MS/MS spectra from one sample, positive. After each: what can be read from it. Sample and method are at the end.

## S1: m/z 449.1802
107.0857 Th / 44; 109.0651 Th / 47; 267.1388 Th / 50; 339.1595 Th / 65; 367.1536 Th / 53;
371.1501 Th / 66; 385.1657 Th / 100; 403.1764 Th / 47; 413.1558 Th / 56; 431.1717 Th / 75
Tentative composition C23H29O9+. Confidence 0.62. It comes off at 5.7 min.
Peak assignments: m/z 431.1717 C23H27O8+ loss of H2O; m/z 403.1764 C22H27O7+ loss of CH2O2; m/z 385.1657 C22H25O6+ loss of CH2O2 + H2O; m/z 371.1501 C21H23O6+ loss of C2H6O3; m/z 367.1536 C22H23O5+ loss of CH6O4; m/z 339.1595 C21H23O4+; m/z 267.1388 C18H19O2+; m/z 109.0651 C7H9O+; m/z 107.0857 C8H11+

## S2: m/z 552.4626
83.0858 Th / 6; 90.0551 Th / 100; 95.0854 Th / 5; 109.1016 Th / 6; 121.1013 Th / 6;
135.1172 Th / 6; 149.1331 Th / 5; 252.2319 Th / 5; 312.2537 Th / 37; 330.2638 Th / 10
Ion formula C33H62NO5+; adduct and structure open. Class: Carboxylic acids and derivatives. Confidence 0.99. It comes off at 12.0 min.
Peak assignments: m/z 330.2638 C18H36NO4+; m/z 312.2537 C18H34NO3+; m/z 252.2319 C16H30NO+; m/z 149.1331 C11H17+; m/z 135.1172 C10H15+; m/z 121.1013 C9H13+; m/z 109.1016 C8H13+; m/z 95.0854 C7H11+; m/z 90.0551 C3H8NO2+; m/z 83.0858 C6H11+

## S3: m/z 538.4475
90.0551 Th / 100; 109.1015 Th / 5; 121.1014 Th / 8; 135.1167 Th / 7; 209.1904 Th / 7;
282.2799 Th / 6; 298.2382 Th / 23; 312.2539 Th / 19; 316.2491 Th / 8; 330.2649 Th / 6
Ion formula C32H60NO5+; adduct and structure open. Confidence 0.98. It comes off at 11.5 min.
Peak assignments: m/z 330.2649 C18H36NO4+; m/z 316.2491 C17H34NO4+; m/z 312.2539 C18H34NO3+; m/z 298.2382 C17H32NO3+; m/z 282.2799 C18H36NO+; m/z 209.1904 C14H25O+; m/z 135.1167 C10H15+; m/z 121.1014 C9H13+; m/z 109.1015 C8H13+; m/z 90.0551 C3H8NO2+

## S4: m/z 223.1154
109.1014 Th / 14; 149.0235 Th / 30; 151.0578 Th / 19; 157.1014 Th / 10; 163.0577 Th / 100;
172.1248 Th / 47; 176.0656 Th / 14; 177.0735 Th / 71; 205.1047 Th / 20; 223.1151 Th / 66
Ion formula C13H19OS+; adduct and structure open. Class: Thiophenols. Confidence 1.00. It comes off at 7.9 min.
Peak assignments: m/z 223.1151 C13H19OS+ (precursor); m/z 205.1047 C13H17S+ loss of H2O; m/z 177.0735 C11H13S+ loss of C2H6O; m/z 176.0656 C11H12S+•; m/z 172.1248 C13H16+•; m/z 163.0577 C10H11S+ loss of C3H8O; m/z 157.1014 C12H13+ loss of CH6OS; m/z 151.0578 C9H11S+ loss of C4H8O; m/z 109.1014 C8H13+

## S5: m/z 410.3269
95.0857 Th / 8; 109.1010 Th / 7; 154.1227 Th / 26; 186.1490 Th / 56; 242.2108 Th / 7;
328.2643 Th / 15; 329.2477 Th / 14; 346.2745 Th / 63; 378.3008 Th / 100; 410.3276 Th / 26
Ion formula C24H44NO4+; adduct and structure open. Confidence 1.00. It comes off at 10.8 min.
Peak assignments: m/z 410.3276 C24H44NO4+ (precursor); m/z 378.3008 C23H40NO3+ loss of CH4O; m/z 346.2745 C22H36NO2+ loss of C2H8O2; m/z 329.2477 C22H33O2+ loss of C2H11NO2; m/z 328.2643 C22H34NO+ loss of C2H10O3; m/z 186.1490 C10H20NO2+; m/z 154.1227 C9H16NO+; m/z 109.1010 C8H13+; m/z 95.0857 C7H11+

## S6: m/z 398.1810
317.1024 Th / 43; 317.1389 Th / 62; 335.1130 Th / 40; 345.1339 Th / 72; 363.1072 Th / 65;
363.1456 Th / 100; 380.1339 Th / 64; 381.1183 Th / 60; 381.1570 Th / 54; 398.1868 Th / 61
No annotation. It comes off at 4.1 min.

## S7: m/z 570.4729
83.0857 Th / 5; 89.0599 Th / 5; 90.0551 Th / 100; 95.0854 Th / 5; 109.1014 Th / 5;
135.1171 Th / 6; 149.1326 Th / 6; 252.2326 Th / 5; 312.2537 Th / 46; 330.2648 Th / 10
Ion formula C33H64NO6+; adduct and structure open. Class: Carboxylic acids and derivatives. Confidence 0.96. It comes off at 11.0 min.
Peak assignments: m/z 330.2648 C18H36NO4+; m/z 312.2537 C18H34NO3+; m/z 252.2326 C16H30NO+; m/z 149.1326 C11H17+; m/z 135.1171 C10H15+; m/z 109.1014 C8H13+; m/z 95.0854 C7H11+; m/z 90.0551 C3H8NO2+; m/z 83.0857 C6H11+

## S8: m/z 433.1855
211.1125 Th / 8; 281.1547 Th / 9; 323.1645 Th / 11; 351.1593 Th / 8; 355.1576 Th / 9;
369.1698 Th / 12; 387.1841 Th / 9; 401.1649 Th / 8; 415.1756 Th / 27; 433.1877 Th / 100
Ion C23H29O8+, likely [M+H]+ of C23H28O8; structure open. Confidence 0.85. It comes off at 6.2 min.
Peak assignments: m/z 433.1877 C23H29O8+ (precursor); m/z 415.1756 C23H27O7+ loss of H2O; m/z 369.1698 C22H25O5+ loss of CH2O2 + H2O; m/z 351.1593 C22H23O4+ loss of CH6O4; m/z 323.1645 C21H23O3+; m/z 281.1547 C19H21O2+; m/z 211.1125 C15H15O+

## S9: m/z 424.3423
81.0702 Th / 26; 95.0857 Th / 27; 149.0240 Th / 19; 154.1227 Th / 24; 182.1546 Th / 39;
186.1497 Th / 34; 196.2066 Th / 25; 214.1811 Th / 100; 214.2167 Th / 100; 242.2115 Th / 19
Tentative composition C25H46NO4+. Confidence 0.87. It comes off at 11.1 min.
Peak assignments: m/z 242.2115 C14H28NO2+; m/z 214.2167 C13H28NO+; m/z 214.1811 C12H24NO2+; m/z 196.2066 C13H26N+; m/z 186.1497 C10H20NO2+; m/z 182.1546 C11H20NO+; m/z 154.1227 C9H16NO+; m/z 149.0240 C8H5O3+; m/z 95.0857 C7H11+; m/z 81.0702 C6H9+

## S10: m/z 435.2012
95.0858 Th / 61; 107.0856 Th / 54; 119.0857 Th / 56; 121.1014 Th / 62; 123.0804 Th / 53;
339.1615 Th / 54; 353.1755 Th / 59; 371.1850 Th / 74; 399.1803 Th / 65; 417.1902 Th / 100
Unknown. It comes off at 7.6 min.

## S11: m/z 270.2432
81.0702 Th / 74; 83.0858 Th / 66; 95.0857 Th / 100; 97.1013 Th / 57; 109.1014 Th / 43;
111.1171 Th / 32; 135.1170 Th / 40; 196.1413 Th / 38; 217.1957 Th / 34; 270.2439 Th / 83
Ion formula C16H32NO2+; adduct and structure open. Confidence 0.99. It comes off at 10.5 min.
Peak assignments: m/z 270.2439 C16H32NO2+ (precursor); m/z 217.1957 C16H25+ loss of 2 H2O + NH3; m/z 135.1170 C10H15+; m/z 111.1171 C8H15+; m/z 109.1014 C8H13+; m/z 97.1013 C7H13+; m/z 95.0857 C7H11+; m/z 83.0858 C6H11+; m/z 81.0702 C6H9+

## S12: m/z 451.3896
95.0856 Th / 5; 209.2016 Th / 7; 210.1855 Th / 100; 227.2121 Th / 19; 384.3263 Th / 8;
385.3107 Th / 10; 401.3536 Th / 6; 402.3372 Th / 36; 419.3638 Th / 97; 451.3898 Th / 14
Ion formula C27H51N2O3+; adduct and structure open. Confidence 0.97. It comes off at 10.6 min.
Peak assignments: m/z 451.3898 C27H51N2O3+ (precursor); m/z 419.3638 C26H47N2O2+ loss of CH4O; m/z 402.3372 C26H44NO2+ loss of CH7NO; m/z 401.3536 C26H45N2O+ loss of CH6O2; m/z 384.3263 C26H42NO+ loss of CH9NO2; m/z 227.2121 C13H27N2O+; m/z 210.1855 C13H24NO+; m/z 209.2016 C13H25N2+; m/z 95.0856 C7H11+

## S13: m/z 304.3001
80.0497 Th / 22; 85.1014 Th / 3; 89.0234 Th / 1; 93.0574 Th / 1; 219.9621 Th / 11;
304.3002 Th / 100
Cetylpyridinium, CCCCCCCCCCCCCCCC[n+]1ccccc1 or a close isomer (C21H38N, [M]+). Class: Pyridines and derivatives. Confidence 0.92. It comes off at 10.8 min.
Structure candidates for C21H38N [M]+, most likely first: Cetylpyridinium, CCCCCCCCCCCCCCCC[n+]1ccccc1, p=92%; other, p=8%
Peak assignments: m/z 304.3002 C21H38N+ (precursor); m/z 85.1014 C6H13+; m/z 80.0497 C5H6N+

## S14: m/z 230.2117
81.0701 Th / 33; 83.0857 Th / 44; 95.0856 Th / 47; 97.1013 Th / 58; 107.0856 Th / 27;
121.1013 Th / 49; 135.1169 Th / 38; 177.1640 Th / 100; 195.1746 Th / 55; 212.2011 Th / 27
Ion formula C13H28NO2+; adduct and structure open. Class: Fatty Acyls. Confidence 0.99. It comes off at 7.6 min.
Peak assignments: m/z 212.2011 C13H26NO+ loss of H2O; m/z 195.1746 C13H23O+ loss of H2O + NH3; m/z 177.1640 C13H21+ loss of 2 H2O + NH3; m/z 135.1169 C10H15+ loss of C3H13NO2; m/z 121.1013 C9H13+; m/z 107.0856 C8H11+; m/z 97.1013 C7H13+; m/z 95.0856 C7H11+; m/z 83.0857 C6H11+; m/z 81.0701 C6H9+

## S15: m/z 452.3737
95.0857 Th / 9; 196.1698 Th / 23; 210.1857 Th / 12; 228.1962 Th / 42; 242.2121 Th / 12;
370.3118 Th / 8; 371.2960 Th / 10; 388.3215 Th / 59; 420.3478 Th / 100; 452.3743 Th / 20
Ion formula C27H50NO4+; adduct and structure open. Confidence 0.98. It comes off at 11.2 min.
Peak assignments: m/z 452.3743 C27H50NO4+ (precursor); m/z 420.3478 C26H46NO3+ loss of CH4O; m/z 388.3215 C25H42NO2+ loss of C2H8O2; m/z 371.2960 C25H39O2+ loss of C2H11NO2; m/z 370.3118 C25H40NO+ loss of C2H10O3; m/z 242.2121 C14H28NO2+; m/z 228.1962 C13H26NO2+; m/z 210.1857 C13H24NO+; m/z 196.1698 C12H22NO+; m/z 95.0857 C7H11+

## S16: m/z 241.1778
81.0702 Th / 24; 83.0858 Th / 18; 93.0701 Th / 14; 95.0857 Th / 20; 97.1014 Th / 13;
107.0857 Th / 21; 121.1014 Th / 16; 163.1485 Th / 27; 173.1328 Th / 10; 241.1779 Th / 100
Ion C12H26NaO3+, likely [M+Na]+ of C12H26O3; structure open. Class: Organooxygen compounds. Another ion of the same compound would help confirm this. Confidence 0.93. It comes off at 9.9 min.
Peak assignments: m/z 241.1779 C12H26NaO3+ (precursor); m/z 163.1485 C12H19+ loss of H7NaO3; m/z 121.1014 C9H13+; m/z 107.0857 C8H11+; m/z 97.1014 C7H13+; m/z 95.0857 C7H11+; m/z 93.0701 C7H9+; m/z 83.0858 C6H11+; m/z 81.0702 C6H9+

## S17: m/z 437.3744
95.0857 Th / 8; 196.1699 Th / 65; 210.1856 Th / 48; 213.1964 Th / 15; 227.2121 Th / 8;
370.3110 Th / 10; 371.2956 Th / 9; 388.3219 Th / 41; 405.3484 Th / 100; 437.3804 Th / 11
Ion formula C26H49N2O3+; adduct and structure open. Confidence 0.97. It comes off at 10.4 min.
Peak assignments: m/z 405.3484 C25H45N2O2+ loss of CH4O; m/z 388.3219 C25H42NO2+ loss of CH7NO; m/z 370.3110 C25H40NO+ loss of CH9NO2; m/z 227.2121 C13H27N2O+; m/z 213.1964 C12H25N2O+; m/z 210.1856 C13H24NO+; m/z 196.1699 C12H22NO+; m/z 95.0857 C7H11+

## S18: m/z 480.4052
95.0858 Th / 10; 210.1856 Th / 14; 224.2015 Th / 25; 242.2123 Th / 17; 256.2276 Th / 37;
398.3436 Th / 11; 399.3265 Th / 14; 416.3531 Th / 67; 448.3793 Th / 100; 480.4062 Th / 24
Ion formula C29H54NO4+; adduct and structure open. Confidence 0.97. It comes off at 11.6 min.
Peak assignments: m/z 480.4062 C29H54NO4+ (precursor); m/z 448.3793 C28H50NO3+ loss of CH4O; m/z 416.3531 C27H46NO2+ loss of C2H8O2; m/z 399.3265 C27H43O2+ loss of C2H11NO2; m/z 398.3436 C27H44NO+ loss of C2H10O3; m/z 256.2276 C15H30NO2+; m/z 242.2123 C14H28NO2+; m/z 224.2015 C14H26NO+; m/z 210.1856 C13H24NO+; m/z 95.0858 C7H11+

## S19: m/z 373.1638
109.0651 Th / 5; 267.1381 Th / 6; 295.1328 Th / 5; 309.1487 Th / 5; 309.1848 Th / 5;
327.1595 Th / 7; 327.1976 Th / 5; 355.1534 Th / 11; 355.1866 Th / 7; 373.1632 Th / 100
Ion formula C21H25O6+; adduct and structure open. Possibly formed in the source. Confidence 0.91. It comes off at 7.2 min.
Peak assignments: m/z 373.1632 C21H25O6+ (precursor); m/z 355.1534 C21H23O5+ loss of H2O; m/z 327.1595 C20H23O4+ loss of CH2O2; m/z 309.1487 C20H21O3+ loss of CH2O2 + H2O; m/z 295.1328 C19H19O3+ loss of C2H6O3; m/z 267.1381 C18H19O2+; m/z 109.0651 C7H9O+

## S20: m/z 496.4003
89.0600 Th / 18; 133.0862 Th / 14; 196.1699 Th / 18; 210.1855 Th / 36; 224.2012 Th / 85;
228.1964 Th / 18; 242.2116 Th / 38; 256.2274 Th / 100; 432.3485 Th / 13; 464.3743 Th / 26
Ion formula C29H54NO5+; adduct and structure open. Confidence 0.95. It comes off at 11.3 min.
Peak assignments: m/z 464.3743 C28H50NO4+ loss of CH4O; m/z 432.3485 C27H46NO3+ loss of C2H8O2; m/z 256.2274 C15H30NO2+; m/z 242.2116 C14H28NO2+; m/z 228.1964 C13H26NO2+; m/z 224.2012 C14H26NO+; m/z 210.1855 C13H24NO+; m/z 196.1699 C12H22NO+

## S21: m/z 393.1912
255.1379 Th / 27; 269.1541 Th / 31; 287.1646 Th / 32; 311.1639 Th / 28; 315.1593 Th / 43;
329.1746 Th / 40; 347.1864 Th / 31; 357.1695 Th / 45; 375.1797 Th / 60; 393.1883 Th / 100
Unassigned. It comes off at 7.8 min.

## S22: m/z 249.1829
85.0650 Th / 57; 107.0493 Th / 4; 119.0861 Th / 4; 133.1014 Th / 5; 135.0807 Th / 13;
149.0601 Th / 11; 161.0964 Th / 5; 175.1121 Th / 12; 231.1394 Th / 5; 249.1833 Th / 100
Ion C14H26NaO2+, likely [M+Na]+ of C14H26O2; structure open. Another ion of the same compound would help confirm this. Confidence 0.91. It comes off at 9.8 min.
Peak assignments: m/z 249.1833 C14H26NaO2+ (precursor); m/z 133.1014 C10H13+; m/z 119.0861 C9H11+; m/z 85.0650 C5H9O+

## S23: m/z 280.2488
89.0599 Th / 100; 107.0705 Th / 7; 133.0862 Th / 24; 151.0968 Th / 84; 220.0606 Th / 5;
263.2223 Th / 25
Ion C14H34NO4+, likely [M+NH4]+ of C14H30O4; structure open. Class: Organooxygen compounds. Confidence 0.99. It comes off at 9.5 min.
Structure candidates for C14H30O4 [M+NH4]+, most likely first: 2-[2-(2-octoxyethoxy)ethoxy]ethanol, CCCCCCCCOCCOCCOCCO, p=43%; other, p=57%
Peak assignments: m/z 263.2223 C14H31O4+ loss of NH3; m/z 151.0968 C6H15O4+; m/z 107.0705 C4H11O3+

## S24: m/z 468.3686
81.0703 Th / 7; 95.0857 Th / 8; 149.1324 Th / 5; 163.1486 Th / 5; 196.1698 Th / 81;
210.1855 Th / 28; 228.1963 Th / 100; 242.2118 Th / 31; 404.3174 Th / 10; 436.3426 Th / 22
Ion formula C27H50NO5+; adduct and structure open. Confidence 0.97. It comes off at 11.0 min.
Peak assignments: m/z 436.3426 C26H46NO4+ loss of CH4O; m/z 404.3174 C25H42NO3+ loss of C2H8O2; m/z 242.2118 C14H28NO2+; m/z 228.1963 C13H26NO2+; m/z 210.1855 C13H24NO+; m/z 196.1698 C12H22NO+; m/z 163.1486 C12H19+; m/z 149.1324 C11H17+; m/z 95.0857 C7H11+; m/z 81.0703 C6H9+

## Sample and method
Source given for the study: environmental samples
Mass spectrometer: Q Exactive
Study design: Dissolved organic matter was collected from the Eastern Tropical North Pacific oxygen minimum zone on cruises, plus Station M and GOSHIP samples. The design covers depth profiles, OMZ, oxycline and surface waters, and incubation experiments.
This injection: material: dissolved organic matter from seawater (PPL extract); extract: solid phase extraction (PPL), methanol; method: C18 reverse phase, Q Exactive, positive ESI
Dataset: Lab ETNP 2017 and 2018
Tags: DOM, marine metabolomes
